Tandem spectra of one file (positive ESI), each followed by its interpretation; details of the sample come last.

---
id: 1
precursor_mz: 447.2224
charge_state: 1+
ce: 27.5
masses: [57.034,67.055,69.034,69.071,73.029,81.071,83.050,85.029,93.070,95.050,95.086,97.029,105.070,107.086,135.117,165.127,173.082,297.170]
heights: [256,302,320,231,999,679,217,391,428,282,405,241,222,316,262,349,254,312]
ann: ["C3H5O+","C5H7+","C4H5O+","C5H9+","C3H5O2+","C6H9+","C5H7O+","C4H5O2+","C7H9+","C6H7O+","C7H11+","C5H5O2+","C8H9+","C8H11+","C10H15+","C11H17O+","C8H13O4+","C16H25O5+"]
Call: Ion formula C21H35O10+; adduct and structure open. Estimated probability 1.00.

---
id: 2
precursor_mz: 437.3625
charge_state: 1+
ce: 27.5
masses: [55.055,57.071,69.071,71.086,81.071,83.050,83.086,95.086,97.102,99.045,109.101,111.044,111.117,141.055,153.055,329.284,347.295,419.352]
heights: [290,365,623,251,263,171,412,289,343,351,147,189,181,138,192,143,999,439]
ann: ["C4H7+","C4H9+","C5H9+","C5H11+","C6H9+","C5H7O+","C6H11+","C7H11+","C7H13+","C5H7O2+","C8H13+","C6H7O2+","C8H15+","C7H9O3+","C8H9O3+",null,"C23H39O2+ (loss of C4H10O2)","C27H47O3+ (loss of H2O)"]
Call: Ion formula C27H49O4+; adduct and structure open. Estimated probability 1.00.

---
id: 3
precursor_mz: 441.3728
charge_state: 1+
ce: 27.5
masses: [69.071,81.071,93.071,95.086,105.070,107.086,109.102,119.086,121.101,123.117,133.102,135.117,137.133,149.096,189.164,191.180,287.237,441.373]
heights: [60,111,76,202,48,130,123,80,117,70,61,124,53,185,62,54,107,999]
ann: ["C5H9+","C6H9+","C7H9+","C7H11+","C8H9+","C8H11+","C8H13+","C9H11+","C9H13+","C9H15+","C10H13+","C10H15+","C10H17+","C10H13O+","C14H21+","C14H23+","C20H31O+","C30H49O2+ precursor"]
Call: Likely formula C30H48O2 ([M+H]+, ion C30H49O2+). Likely class: Prenol lipids. Estimated probability 0.81.
Chance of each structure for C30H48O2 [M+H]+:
  allobetulone, CC1(C)CCC23CCC4(C)C(CCC5C6(C)CCC(=O)C(C)(C)C6CCC54C)C2C1OC3, p=0.08
  Canophyllal, CC1C(=O)CCC2C1(C)CCC1C2(C)CCC2(C)C3CC(C)(C)CCC3(C=O)CCC12C, p=0.06
  not listed, p=0.86

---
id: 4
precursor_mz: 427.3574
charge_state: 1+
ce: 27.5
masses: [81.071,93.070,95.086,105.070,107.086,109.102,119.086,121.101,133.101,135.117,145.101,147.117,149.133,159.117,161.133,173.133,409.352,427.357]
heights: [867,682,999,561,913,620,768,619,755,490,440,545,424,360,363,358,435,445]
ann: ["C6H9+","C7H9+","C7H11+","C8H9+","C8H11+","C8H13+","C9H11+","C9H13+","C10H13+","C10H15+","C11H13+","C11H15+","C11H17+","C12H15+","C12H17+","C13H17+",null,"C29H47O2+ precursor"]
Call: Ion formula C29H47O2+; adduct and structure open. Estimated probability 0.97.

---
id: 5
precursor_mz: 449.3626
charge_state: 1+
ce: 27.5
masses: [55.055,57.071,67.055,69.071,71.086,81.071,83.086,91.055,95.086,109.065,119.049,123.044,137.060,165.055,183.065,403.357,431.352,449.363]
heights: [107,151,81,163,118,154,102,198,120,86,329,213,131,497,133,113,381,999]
ann: ["C4H7+","C4H9+","C5H7+","C5H9+","C5H11+","C6H9+","C6H11+","C7H7+","C7H11+","C7H9O+","C8H7O+","C7H7O2+","C8H9O2+","C9H9O3+","C9H11O4+",null,"C28H47O3+ (loss of H2O)","C28H49O4+ precursor"]
Call: Ion formula C28H49O4+; adduct and structure open. Estimated probability 0.94.

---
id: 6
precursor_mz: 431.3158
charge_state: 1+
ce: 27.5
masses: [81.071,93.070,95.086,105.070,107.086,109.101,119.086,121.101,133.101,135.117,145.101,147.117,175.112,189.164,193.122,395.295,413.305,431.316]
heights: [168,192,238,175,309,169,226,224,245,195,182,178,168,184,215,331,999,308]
ann: ["C6H9+","C7H9+","C7H11+","C8H9+","C8H11+","C8H13+","C9H11+","C9H13+","C10H13+","C10H15+","C11H13+","C11H15+","C12H15O+","C14H21+","C12H17O2+","C27H39O2+ (loss of 2 H2O)","C27H41O3+ (loss of H2O)","C27H43O4+ precursor"]
Call: Ion formula C27H43O4+; adduct and structure open. Estimated probability 1.00.

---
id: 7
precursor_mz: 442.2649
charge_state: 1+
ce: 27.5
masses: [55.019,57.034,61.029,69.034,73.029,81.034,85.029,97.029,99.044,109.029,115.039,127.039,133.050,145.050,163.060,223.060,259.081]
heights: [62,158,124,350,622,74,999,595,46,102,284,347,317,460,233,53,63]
ann: ["C3H3O+","C3H5O+","C2H5O2+","C4H5O+","C3H5O2+","C5H5O+","C4H5O2+","C5H5O2+","C5H7O2+","C6H5O2+","C5H7O3+","C6H7O3+","C5H9O4+","C6H9O4+","C6H11O5+","C11H11O5+",null]
Call: [M+NH4]+, C19H36O10, CCCCCCCCOC1OC(COC2OCC(O)C(O)C2O)C(O)C(O)C1O, 2-octoxy-6-[[(2S,3R,4S,5R)-3,4,5-trihydroxyoxan-2-yl]oxymethyl]oxane-3,4,5-triol [level 2] Stereochemistry is not determined. Compound class: Lipids and lipid-like molecules / Fatty Acyls.

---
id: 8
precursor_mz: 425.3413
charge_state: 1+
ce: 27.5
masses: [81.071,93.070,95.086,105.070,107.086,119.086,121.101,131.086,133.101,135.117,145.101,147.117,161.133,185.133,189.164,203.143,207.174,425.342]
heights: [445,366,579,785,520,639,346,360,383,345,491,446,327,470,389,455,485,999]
ann: ["C6H9+","C7H9+","C7H11+","C8H9+","C8H11+","C9H11+","C9H13+","C10H11+","C10H13+","C10H15+","C11H13+","C11H15+","C12H17+","C14H17+","C14H21+","C14H19O+","C14H23O+","C29H45O2+ precursor"]
Call: Ion formula C29H45O2+; adduct and structure open. Likely class: Prenol lipids. Estimated probability 0.99.

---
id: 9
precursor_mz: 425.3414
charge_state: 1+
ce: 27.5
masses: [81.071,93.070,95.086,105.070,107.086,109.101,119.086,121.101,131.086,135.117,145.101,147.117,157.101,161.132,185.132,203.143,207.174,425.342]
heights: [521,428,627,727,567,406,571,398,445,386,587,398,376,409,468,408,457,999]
ann: ["C6H9+","C7H9+","C7H11+","C8H9+","C8H11+","C8H13+","C9H11+","C9H13+","C10H11+","C10H15+","C11H13+","C11H15+","C12H13+","C12H17+","C14H17+","C14H19O+","C14H23O+","C29H45O2+ precursor"]
Call: Ion formula C29H45O2+; adduct and structure open. Likely class: Prenol lipids. Estimated probability 0.99.

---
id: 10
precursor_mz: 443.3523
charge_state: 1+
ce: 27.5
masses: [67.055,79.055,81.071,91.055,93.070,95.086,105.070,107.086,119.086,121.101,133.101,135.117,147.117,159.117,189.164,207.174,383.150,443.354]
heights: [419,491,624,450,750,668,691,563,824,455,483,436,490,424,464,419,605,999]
ann: ["C5H7+","C6H7+","C6H9+","C7H7+","C7H9+","C7H11+","C8H9+","C8H11+","C9H11+","C9H13+","C10H13+","C10H15+","C11H15+","C12H15+","C14H21+","C14H23O+",null,"C29H47O3+ precursor"]
Call: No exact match. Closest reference: Protopanaxatriol, CC(C)=CCCC(C)(O)C1CCC2(C)C1C(O)CC1C3(C)CCC(O)C(C)(C)C3C(O)CC12C ([M+H-2H2O]+ 441.3727), shifted by +1.9793 (+O -CH2). That gives C29H47O3+. The formula is firmer than the structure.

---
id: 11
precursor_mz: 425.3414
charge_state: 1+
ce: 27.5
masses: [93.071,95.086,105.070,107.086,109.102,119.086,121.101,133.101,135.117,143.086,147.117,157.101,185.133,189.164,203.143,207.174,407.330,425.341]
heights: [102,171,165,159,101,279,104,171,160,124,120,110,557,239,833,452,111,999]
ann: ["C7H9+","C7H11+","C8H9+","C8H11+","C8H13+","C9H11+","C9H13+","C10H13+","C10H15+","C11H11+","C11H15+","C12H13+","C14H17+","C14H21+","C14H19O+","C14H23O+",null,"C29H45O2+ precursor"]
Call: Ion formula C29H45O2+; adduct and structure open. Estimated probability 1.00.

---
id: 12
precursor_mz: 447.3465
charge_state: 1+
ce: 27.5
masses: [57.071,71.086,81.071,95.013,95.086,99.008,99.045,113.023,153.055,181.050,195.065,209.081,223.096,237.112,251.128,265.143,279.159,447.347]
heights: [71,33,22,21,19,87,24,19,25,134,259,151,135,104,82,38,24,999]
ann: ["C4H9+","C5H11+","C6H9+","C5H3O2+","C7H11+","C4H3O3+","C5H7O2+","C5H5O3+","C8H9O3+","C9H9O4+","C10H11O4+","C11H13O4+","C12H15O4+","C13H17O4+","C14H19O4+","C15H21O4+","C16H23O4+","C28H47O4+ precursor"]
Call: Ion formula C28H47O4+; adduct and structure open. Estimated probability 0.93.
Chance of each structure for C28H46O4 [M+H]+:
  CCCCCCCCCCCCCCCCCC1CC(=O)c2c(O)c(C)c(O)c(C)c2O1, p=0.07
  CCCCC=CCCCCCCCCCCCCCCCC1=C(O)C(=O)C(C)=C(O)C1=O, p=0.03
  CCCCC=CCCCCCCCCCCCCCCCCC1=C(O)C(=O)C=C(O)C1=O (in silico), p=0.03
  not listed, p=0.87

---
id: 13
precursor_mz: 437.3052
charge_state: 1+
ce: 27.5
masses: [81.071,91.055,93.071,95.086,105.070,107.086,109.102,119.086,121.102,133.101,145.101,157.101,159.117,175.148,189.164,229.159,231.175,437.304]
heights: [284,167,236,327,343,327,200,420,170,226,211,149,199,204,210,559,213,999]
ann: ["C6H9+","C7H7+","C7H9+","C7H11+","C8H9+","C8H11+","C8H13+","C9H11+","C9H13+","C10H13+","C11H13+","C12H13+","C12H15+","C13H19+","C14H21+",null,null,"C29H41O3+ precursor"]
Call: Level 3: related to the [M+H-H2O]+ ion of enoxolone, CC1(C(=O)O)CCC2(C)CCC3(C)C(=CC(=O)C4C5(C)CCC(O)C(C)(C)C5CCC43C)C2C1, with -CH4 (-16.0313 Da). That gives C29H41O3+. The formula is firmer than the structure.

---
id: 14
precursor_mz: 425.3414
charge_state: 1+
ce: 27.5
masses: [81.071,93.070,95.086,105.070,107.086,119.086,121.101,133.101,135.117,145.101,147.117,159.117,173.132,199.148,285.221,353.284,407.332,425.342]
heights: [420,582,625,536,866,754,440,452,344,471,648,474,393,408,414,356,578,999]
ann: ["C6H9+","C7H9+","C7H11+","C8H9+","C8H11+","C9H11+","C9H13+","C10H13+","C10H15+","C11H13+","C11H15+","C12H15+","C13H17+","C15H19+","C20H29O+","C25H37O+ (loss of C4H8O)","C29H43O+ (loss of H2O)","C29H45O2+ precursor"]
Call: Ion formula C29H45O2+; adduct and structure open. Likely class: Prenol lipids. Estimated probability 0.99.

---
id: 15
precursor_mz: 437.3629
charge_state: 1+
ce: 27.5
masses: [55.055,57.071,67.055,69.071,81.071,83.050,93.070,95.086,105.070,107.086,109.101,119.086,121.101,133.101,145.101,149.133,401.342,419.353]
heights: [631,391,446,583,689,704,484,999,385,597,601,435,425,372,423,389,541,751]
ann: ["C4H7+","C4H9+","C5H7+","C5H9+","C6H9+","C5H7O+","C7H9+","C7H11+","C8H9+","C8H11+","C8H13+","C9H11+","C9H13+","C10H13+","C11H13+","C11H17+","C27H45O2+ (loss of 2 H2O)","C27H47O3+ (loss of H2O)"]
Call: Ion formula C27H49O4+; adduct and structure open. Estimated probability 0.99.

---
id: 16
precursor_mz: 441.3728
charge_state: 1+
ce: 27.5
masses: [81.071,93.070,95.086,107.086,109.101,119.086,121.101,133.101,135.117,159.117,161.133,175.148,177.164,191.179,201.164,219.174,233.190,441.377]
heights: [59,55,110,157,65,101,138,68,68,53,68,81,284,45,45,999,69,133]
ann: ["C6H9+","C7H9+","C7H11+","C8H11+","C8H13+","C9H11+","C9H13+","C10H13+","C10H15+","C12H15+","C12H17+","C13H19+","C13H21+","C14H23+","C15H21+","C15H23O+","C16H25O+","C30H49O2+ precursor"]
Call: Likely formula C30H48O2 ([M+H]+, ion C30H49O2+). Likely class: Prenol lipids. Estimated probability 0.93.

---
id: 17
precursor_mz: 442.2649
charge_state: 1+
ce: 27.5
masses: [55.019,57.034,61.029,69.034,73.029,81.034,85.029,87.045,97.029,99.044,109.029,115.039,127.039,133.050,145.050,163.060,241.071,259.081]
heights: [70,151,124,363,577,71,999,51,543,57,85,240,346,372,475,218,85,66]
ann: ["C3H3O+","C3H5O+","C2H5O2+","C4H5O+","C3H5O2+","C5H5O+","C4H5O2+","C4H7O2+","C5H5O2+","C5H7O2+","C6H5O2+","C5H7O3+","C6H7O3+","C5H9O4+","C6H9O4+","C6H11O5+","C11H13O6+",null]
Call: Level 2: 2-octoxy-6-[[(2S,3R,4S,5R)-3,4,5-trihydroxyoxan-2-yl]oxymethyl]oxane-3,4,5-triol | C19H36O10 | [M+NH4]+ | C(CCCCCCC)OC1OC(COC2OCC(O)C(O)C2O)C(O)C(O)C1O Isomers are not excluded. (Fatty Acyls).

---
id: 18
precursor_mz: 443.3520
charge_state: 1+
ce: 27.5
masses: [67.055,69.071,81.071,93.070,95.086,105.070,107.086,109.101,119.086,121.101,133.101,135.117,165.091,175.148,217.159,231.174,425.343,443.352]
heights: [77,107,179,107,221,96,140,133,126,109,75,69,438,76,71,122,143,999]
ann: ["C5H7+","C5H9+","C6H9+","C7H9+","C7H11+","C8H9+","C8H11+","C8H13+","C9H11+","C9H13+","C10H13+","C10H15+","C10H13O2+","C13H19+","C15H21O+","C16H23O+","C29H45O2+ (loss of H2O)","C29H47O3+ precursor"]
Call: Ion formula C29H47O3+; adduct and structure open. Likely class: Steroids and steroid derivatives. Estimated probability 0.99.

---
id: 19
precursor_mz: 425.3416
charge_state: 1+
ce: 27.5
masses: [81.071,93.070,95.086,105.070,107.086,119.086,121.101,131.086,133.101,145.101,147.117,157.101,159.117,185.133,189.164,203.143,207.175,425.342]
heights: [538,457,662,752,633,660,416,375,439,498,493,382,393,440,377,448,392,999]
ann: ["C6H9+","C7H9+","C7H11+","C8H9+","C8H11+","C9H11+","C9H13+","C10H11+","C10H13+","C11H13+","C11H15+","C12H13+","C12H15+","C14H17+","C14H21+","C14H19O+","C14H23O+","C29H45O2+ precursor"]
Call: Ion formula C29H45O2+; adduct and structure open. Likely class: Prenol lipids. Estimated probability 0.99.

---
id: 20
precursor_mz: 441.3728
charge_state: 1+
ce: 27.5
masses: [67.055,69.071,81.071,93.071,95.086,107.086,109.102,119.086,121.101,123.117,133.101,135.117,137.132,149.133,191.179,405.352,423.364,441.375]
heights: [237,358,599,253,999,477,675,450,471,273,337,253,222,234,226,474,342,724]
ann: ["C5H7+","C5H9+","C6H9+","C7H9+","C7H11+","C8H11+","C8H13+","C9H11+","C9H13+","C9H15+","C10H13+","C10H15+","C10H17+","C11H17+","C14H23+","C30H45+ (loss of 2 H2O)","C30H47O+ (loss of H2O)","C30H49O2+ precursor"]
Call: Ion formula C30H49O2+; adduct and structure open. Likely class: Prenol lipids. Estimated probability 1.00.
Chance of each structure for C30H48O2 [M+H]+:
  allobetulone, CC1(C)CCC23CCC4(C)C(CCC5C6(C)CCC(=O)C(C)(C)C6CCC54C)C2C1OC3, p=0.08
  Betulinaldehyde, C=C(C)C1CCC2(C=O)CCC3(C)C(CCC4C5(C)CCC(O)C(C)(C)C5CCC43C)C12, p=0.04
  CC1(C)CCC23CCC4(C)C(CCC5C6(C)C(=O)CCC(C)(C)C6CCC54C)C2C1OC3, p=0.04
  C=C(C=O)C1CCC2(C)CCC3(C)C(CCC4C5(C)CCC(O)C(C)(C)C5CCC43C)C12, p=0.03
  not listed, p=0.81

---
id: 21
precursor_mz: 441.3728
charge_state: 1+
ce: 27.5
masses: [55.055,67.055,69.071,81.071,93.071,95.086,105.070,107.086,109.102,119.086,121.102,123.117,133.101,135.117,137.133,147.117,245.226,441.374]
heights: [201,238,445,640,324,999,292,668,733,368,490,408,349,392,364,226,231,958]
ann: ["C4H7+","C5H7+","C5H9+","C6H9+","C7H9+","C7H11+","C8H9+","C8H11+","C8H13+","C9H11+","C9H13+","C9H15+","C10H13+","C10H15+","C10H17+","C11H15+","C18H29+","C30H49O2+ precursor"]
Call: Likely formula C30H48O2 ([M+H]+, ion C30H49O2+). Likely class: Prenol lipids. Estimated probability 0.83.
Chance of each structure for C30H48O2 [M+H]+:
  allobetulone, CC1(C)CCC23CCC4(C)C(CCC5C6(C)CCC(=O)C(C)(C)C6CCC54C)C2C1OC3, p=0.08
  Canophyllal, CC1C(=O)CCC2C1(C)CCC1C2(C)CCC2(C)C3CC(C)(C)CCC3(C=O)CCC12C, p=0.06
  not listed, p=0.86

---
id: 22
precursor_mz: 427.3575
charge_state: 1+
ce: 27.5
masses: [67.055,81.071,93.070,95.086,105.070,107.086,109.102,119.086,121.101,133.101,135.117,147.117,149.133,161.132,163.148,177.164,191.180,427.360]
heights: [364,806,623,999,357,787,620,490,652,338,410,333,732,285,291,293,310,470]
ann: ["C5H7+","C6H9+","C7H9+","C7H11+","C8H9+","C8H11+","C8H13+","C9H11+","C9H13+","C10H13+","C10H15+","C11H15+","C11H17+","C12H17+","C12H19+","C13H21+","C14H23+","C29H47O2+ precursor"]
Call: Ion formula C29H47O2+; adduct and structure open. Likely class: Prenol lipids. Estimated probability 0.97.

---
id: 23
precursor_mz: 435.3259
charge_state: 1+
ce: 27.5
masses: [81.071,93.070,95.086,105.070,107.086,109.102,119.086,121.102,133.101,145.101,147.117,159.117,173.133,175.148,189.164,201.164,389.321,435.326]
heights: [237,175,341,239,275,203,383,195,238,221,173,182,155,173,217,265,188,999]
ann: ["C6H9+","C7H9+","C7H11+","C8H9+","C8H11+","C8H13+","C9H11+","C9H13+","C10H13+","C11H13+","C11H15+","C12H15+","C13H17+","C13H19+","C14H21+","C15H21+","C29H41+ (loss of CH2O2)","C30H43O2+ precursor"]
Call: Ion formula C30H43O2+; adduct and structure open. Likely class: Prenol lipids. Estimated probability 1.00.

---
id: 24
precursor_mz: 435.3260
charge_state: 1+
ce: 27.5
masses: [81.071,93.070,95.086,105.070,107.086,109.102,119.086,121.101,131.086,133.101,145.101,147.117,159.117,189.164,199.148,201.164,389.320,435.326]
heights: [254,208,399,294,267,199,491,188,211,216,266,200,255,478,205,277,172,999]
ann: ["C6H9+","C7H9+","C7H11+","C8H9+","C8H11+","C8H13+","C9H11+","C9H13+","C10H11+","C10H13+","C11H13+","C11H15+","C12H15+","C14H21+","C15H19+","C15H21+",null,"C30H43O2+ precursor"]
Call: Ion formula C30H43O2+; adduct and structure open. Estimated probability 1.00.

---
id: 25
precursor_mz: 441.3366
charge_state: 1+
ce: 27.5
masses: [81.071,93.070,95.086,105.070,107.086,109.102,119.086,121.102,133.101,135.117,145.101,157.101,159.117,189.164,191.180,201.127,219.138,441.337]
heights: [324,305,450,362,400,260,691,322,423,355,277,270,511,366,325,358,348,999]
ann: ["C6H9+","C7H9+","C7H11+","C8H9+","C8H11+","C8H13+","C9H11+","C9H13+","C10H13+","C10H15+","C11H13+","C12H13+","C12H15+","C14H21+","C14H23+","C14H17O+","C14H19O2+","C29H45O3+ precursor"]
Call: Ion formula C29H45O3+; adduct and structure open. Estimated probability 1.00.

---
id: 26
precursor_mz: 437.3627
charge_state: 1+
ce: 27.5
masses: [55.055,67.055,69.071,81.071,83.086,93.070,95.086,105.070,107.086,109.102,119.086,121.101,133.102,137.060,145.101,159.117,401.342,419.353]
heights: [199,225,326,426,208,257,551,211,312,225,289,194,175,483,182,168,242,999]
ann: ["C4H7+","C5H7+","C5H9+","C6H9+","C6H11+","C7H9+","C7H11+","C8H9+","C8H11+","C8H13+","C9H11+","C9H13+","C10H13+","C8H9O2+","C11H13+","C12H15+","C27H45O2+ (loss of 2 H2O)","C27H47O3+ (loss of H2O)"]
Call: Ion formula C27H49O4+; adduct and structure open. Estimated probability 0.99.

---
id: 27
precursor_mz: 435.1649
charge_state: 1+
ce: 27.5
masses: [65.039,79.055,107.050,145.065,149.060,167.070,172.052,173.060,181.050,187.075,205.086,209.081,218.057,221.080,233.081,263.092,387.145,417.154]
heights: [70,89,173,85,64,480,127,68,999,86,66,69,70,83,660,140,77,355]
ann: ["C5H5+","C6H7+","C7H7O+","C10H9O+","C9H9O2+","C9H11O3+","C11H8O2+•","C11H9O2+","C9H9O4+","C12H11O2+","C12H13O3+","C11H13O4+",null,null,"C13H13O4+","C14H15O5+","C21H23O7+ (loss of CH4O2)","C22H25O8+ (loss of H2O)"]
Call: Likely formula C22H26O9 ([M+H]+, ion C22H27O9+). Likely class: Furanoid lignans. Estimated probability 0.95.
Chance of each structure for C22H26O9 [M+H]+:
  Ciwujiatone, COc1cc(C(=O)C2COC(c3cc(OC)c(O)c(OC)c3)C2CO)cc(OC)c1O, p=0.45
  COc1cc(C2OCC3C2COC3(O)c2cc(OC)c(O)c(OC)c2)cc(OC)c1O (in silico), p=0.03
  not listed, p=0.52

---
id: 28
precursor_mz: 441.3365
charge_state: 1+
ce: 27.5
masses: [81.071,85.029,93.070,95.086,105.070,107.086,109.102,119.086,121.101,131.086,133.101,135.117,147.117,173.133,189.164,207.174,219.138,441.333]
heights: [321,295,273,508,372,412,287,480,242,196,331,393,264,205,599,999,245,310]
ann: ["C6H9+","C4H5O2+","C7H9+","C7H11+","C8H9+","C8H11+","C8H13+","C9H11+","C9H13+","C10H11+","C10H13+","C10H15+","C11H15+","C13H17+","C14H21+","C14H23O+","C14H19O2+","C29H45O3+ precursor"]
Call: Ion formula C29H45O3+; adduct and structure open. Estimated probability 1.00.

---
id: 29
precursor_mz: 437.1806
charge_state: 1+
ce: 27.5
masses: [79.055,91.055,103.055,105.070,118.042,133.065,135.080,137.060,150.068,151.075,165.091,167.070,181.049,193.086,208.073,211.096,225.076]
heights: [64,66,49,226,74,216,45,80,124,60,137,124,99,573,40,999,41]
ann: ["C6H7+","C7H7+","C8H7+","C8H9+",null,"C9H9O+","C9H11O+","C8H9O2+","C9H10O2+•","C9H11O2+","C10H13O2+","C9H11O3+","C9H9O4+","C11H13O3+",null,"C11H15O4+","C11H13O5+"]
Call: Likely formula C22H28O9 ([M+H]+, ion C22H29O9+). Estimated probability 0.85.

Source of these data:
Study organism: Ilex latifolia
Mass spectrometer: Q Exactive
Title: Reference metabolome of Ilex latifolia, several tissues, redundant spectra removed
